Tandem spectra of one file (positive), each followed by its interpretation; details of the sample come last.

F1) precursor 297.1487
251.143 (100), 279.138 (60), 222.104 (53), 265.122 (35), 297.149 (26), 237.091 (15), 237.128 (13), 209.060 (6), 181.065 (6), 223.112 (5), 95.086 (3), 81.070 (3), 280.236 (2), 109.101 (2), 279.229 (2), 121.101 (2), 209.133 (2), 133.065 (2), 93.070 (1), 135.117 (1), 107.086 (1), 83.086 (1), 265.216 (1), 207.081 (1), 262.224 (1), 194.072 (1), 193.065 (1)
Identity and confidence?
Composition C19H21O3+; not identified further. Confidence 1.00. tR 607 s.
Peaks:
  297.149 C19H21O3+ (precursor)
  279.138 C19H19O2+
  265.122 C18H17O2+
  251.143 C18H19O+
  237.128 C17H17O+
  237.091 C16H13O2+
  223.112 C16H15O+
  222.104 C16H14O+•
  209.060 C14H9O2+
  181.065 C13H9O+

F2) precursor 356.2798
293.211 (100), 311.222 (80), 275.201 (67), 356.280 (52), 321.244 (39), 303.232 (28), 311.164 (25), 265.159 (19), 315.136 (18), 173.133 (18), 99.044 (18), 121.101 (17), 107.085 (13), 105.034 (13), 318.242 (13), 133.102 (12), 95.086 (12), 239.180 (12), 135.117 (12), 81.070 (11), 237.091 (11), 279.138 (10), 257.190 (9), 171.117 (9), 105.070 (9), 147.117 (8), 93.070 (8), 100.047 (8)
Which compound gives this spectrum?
Likely formula C20H34O4 ([M+NH4]+, ion C20H38NO4+). Confidence 0.91. tR 608 s.
Peaks:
  356.280 C20H38NO4+ (precursor)
  321.244 C20H33O3+
  311.222 C18H31O4+
  303.232 C20H31O2+
  293.211 C18H29O3+
  275.201 C18H27O2+
  257.190 C18H25O+
  239.180 C18H23+
  173.133 C13H17+
  171.117 C13H15+
  147.117 C11H15+
  135.117 C10H15+
  133.102 C10H13+
  121.101 C9H13+
  107.085 C8H11+
  105.070 C8H9+
  105.034 C7H5O+
  99.044 C5H7O2+
  95.086 C7H11+
  93.070 C7H9+
  81.070 C6H9+

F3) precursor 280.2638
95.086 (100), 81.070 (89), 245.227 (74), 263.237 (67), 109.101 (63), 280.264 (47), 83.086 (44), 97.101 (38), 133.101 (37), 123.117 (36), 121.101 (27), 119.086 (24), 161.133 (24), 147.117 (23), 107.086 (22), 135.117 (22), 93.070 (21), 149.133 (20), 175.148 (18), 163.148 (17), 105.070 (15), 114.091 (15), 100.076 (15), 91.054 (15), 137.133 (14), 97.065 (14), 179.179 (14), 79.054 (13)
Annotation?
Composition C18H34NO+; not identified further. Confidence 0.99. tR 609 s.
Peaks:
  280.264 C18H34NO+ (precursor)
  263.237 C18H31O+
  245.227 C18H29+
  179.179 C13H23+
  163.148 C12H19+
  149.133 C11H17+
  147.117 C11H15+
  137.133 C10H17+
  135.117 C10H15+
  133.101 C10H13+
  123.117 C9H15+
  121.101 C9H13+
  119.086 C9H11+
  114.091 C6H12NO+
  109.101 C8H13+
  107.086 C8H11+
  105.070 C8H9+
  100.076 C5H10NO+
  97.101 C7H13+
  97.065 C6H9O+
  95.086 C7H11+
  93.070 C7H9+
  91.054 C7H7+
  83.086 C6H11+
  81.070 C6H9+
  79.054 C6H7+

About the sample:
Source given for the study: environmental samples
Instrument: Q Exactive
Study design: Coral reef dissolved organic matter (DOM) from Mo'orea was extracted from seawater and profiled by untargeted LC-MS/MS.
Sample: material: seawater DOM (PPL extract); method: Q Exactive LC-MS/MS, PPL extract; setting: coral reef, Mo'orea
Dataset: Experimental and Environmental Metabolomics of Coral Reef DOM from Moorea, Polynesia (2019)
